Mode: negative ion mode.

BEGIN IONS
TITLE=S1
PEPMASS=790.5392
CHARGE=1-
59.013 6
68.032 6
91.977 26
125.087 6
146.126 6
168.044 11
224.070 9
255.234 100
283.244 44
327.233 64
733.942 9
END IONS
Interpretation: C45H77NO8P-; most likely C45H78NO8P as [M-H]-. No structure assigned. Estimated probability 0.96. Retention time: 8.7 min. Energy setting: 27.5.
Fragment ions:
m/z 283.244 C21H31-
m/z 255.234 C16H31O2-
m/z 224.070 C7H15NO5P-
m/z 168.044 C4H11NO4P-
m/z 59.013 C2H3O2-
Possible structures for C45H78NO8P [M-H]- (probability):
PE-NMe2(16:0/22:6(4Z,7Z,10Z,13Z,16Z,19Z)), CCC=CCC=CCC=CCC=CCC=CCC=CCCC(=O)OC(COC(=O)CCCCCCCCCCCCCCC)COP(=O)(O)OCCN(C)C, p=0.22
PE-NMe2(22:6(4Z,7Z,10Z,13Z,16Z,19Z)/16:0), CCC=CCC=CCC=CCC=CCC=CCC=CCCC(=O)OCC(COP(=O)(O)OCCN(C)C)OC(=O)CCCCCCCCCCCCCCC, p=0.17
none of these, p=0.61

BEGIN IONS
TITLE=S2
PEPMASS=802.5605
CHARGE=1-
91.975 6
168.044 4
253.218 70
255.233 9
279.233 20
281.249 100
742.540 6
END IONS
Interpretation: Level 3: PC 16:1_18:1 | C42H80NO8P | [M+HCOO]-. Retention time: 8.8 min. Energy setting: 27.5.
Fragment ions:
m/z 742.540 C41H77NO8P- (C2H4O2 lost)
m/z 281.249 C18H33O2-
m/z 279.233 C18H31O2-
m/z 255.233 C16H31O2-
m/z 253.218 C16H29O2-
m/z 168.044 C4H11NO4P-

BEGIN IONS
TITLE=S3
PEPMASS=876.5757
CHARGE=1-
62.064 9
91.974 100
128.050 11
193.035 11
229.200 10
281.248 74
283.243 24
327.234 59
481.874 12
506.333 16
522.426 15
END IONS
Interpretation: Ion formula C49H83NO10P-; adduct and structure open. Class: Glycerophospholipids. Estimated probability 0.97. Retention time: 8.9 min. Energy setting: 27.5.
Fragment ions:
m/z 283.243 C21H31-
m/z 281.248 C18H33O2-
m/z 193.035 C6H9O7-
m/z 128.050 C9H6N-

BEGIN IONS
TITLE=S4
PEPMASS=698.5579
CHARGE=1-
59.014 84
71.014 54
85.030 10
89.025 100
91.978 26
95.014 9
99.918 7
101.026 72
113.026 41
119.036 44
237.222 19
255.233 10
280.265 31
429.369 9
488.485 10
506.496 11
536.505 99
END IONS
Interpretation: [M-H]- of HexCer 34:1;O2, C40H77NO8. Estimated probability 0.92. Retention time: 9.0 min. Energy setting: 27.5.
Fragment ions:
m/z 536.505 C34H66NO3-
m/z 506.496 C33H64NO2-
m/z 488.485 C33H62NO-
m/z 280.265 C18H34NO-
m/z 255.233 C16H31O2-
m/z 237.222 C16H29O-
m/z 119.036 C4H7O4-
m/z 113.026 C5H5O3-
m/z 101.026 C4H5O3-
m/z 95.014 C5H3O2-
m/z 89.025 C3H5O3-
m/z 85.030 C4H5O2-
m/z 71.014 C3H3O2-
m/z 59.014 C2H3O2-

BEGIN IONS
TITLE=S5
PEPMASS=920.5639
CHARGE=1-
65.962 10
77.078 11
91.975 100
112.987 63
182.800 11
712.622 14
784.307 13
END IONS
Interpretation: Ion formula C48H84NNaO12P-; adduct and structure open. Another ion of the same compound would help confirm this. Estimated probability 0.98. Retention time: 9.1 min. Energy setting: 27.5.
Fragment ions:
m/z 112.987 C2H2NaO4-

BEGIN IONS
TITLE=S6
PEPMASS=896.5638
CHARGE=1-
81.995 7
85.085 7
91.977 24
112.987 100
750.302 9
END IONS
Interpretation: Ion formula C46H84NNaO12P-; adduct and structure open. Another ion of the same compound would help confirm this. Estimated probability 0.97. Retention time: 9.2 min. Energy setting: 27.5.
Fragment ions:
m/z 112.987 C2H2NaO4-
m/z 81.995 C3NO2-

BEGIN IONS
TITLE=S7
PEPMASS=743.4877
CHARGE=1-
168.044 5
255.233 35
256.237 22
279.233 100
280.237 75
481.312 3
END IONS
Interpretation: C40H72O10P-; most likely C40H73O10P as [M-H]-. No structure assigned. Estimated probability 0.97. Retention time: 9.2 min. Energy setting: 27.5.
Fragment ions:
m/z 279.233 C18H31O2-
m/z 255.233 C16H31O2-

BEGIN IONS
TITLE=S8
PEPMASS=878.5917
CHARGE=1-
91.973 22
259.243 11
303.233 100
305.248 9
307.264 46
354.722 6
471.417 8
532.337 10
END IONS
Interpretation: Ion formula C49H85NO10P-; adduct and structure open. Class: Glycerophospholipids. Estimated probability 0.99. Retention time: 9.3 min. Energy setting: 27.5.
Fragment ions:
m/z 307.264 C20H35O2-
m/z 305.248 C20H33O2-
m/z 303.233 C20H31O2-
m/z 259.243 C19H31-

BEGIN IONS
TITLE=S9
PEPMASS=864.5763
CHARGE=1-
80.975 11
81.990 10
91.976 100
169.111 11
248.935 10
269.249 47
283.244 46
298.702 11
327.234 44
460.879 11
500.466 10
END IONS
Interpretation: Best ion formula, uncertain: C48H83NO10P-. Retention time: 9.4 min. Energy setting: 27.5.
Fragment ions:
m/z 283.244 C21H31-
m/z 269.249 C17H33O2-
m/z 80.975 H2O3P-

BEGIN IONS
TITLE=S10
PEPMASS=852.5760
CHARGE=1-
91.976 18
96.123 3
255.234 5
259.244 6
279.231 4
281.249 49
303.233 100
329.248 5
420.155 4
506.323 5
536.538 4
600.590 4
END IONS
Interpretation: [M+HCOO]- of PC 38:5, C46H82NO8P. Estimated probability 0.97. Retention time: 9.4 min. Energy setting: 27.5.
Fragment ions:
m/z 329.248 C22H33O2-
m/z 303.233 C20H31O2-
m/z 281.249 C18H33O2-
m/z 259.244 C19H31-
m/z 255.234 C16H31O2-

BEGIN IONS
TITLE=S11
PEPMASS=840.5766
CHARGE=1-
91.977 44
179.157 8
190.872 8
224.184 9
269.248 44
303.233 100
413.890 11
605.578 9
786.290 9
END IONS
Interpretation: C46H83NO10P-; most likely C45H82NO8P as [M+HCOO]-. No structure assigned. Estimated probability 0.93. Retention time: 9.5 min. Energy setting: 27.5.
Fragment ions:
m/z 303.233 C20H31O2-
m/z 269.248 C17H33O2-

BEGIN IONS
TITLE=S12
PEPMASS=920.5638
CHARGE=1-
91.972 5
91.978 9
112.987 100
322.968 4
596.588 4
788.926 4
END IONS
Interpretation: Ion formula C48H84NNaO12P-; adduct and structure open. Another ion of the same compound would help confirm this. Estimated probability 0.97. Retention time: 9.6 min. Energy setting: 27.5.
Fragment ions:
m/z 112.987 C2H2NaO4-

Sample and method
Instrument: Thermo Q Exactive Orbitrap
Run type: pooled QC
Sample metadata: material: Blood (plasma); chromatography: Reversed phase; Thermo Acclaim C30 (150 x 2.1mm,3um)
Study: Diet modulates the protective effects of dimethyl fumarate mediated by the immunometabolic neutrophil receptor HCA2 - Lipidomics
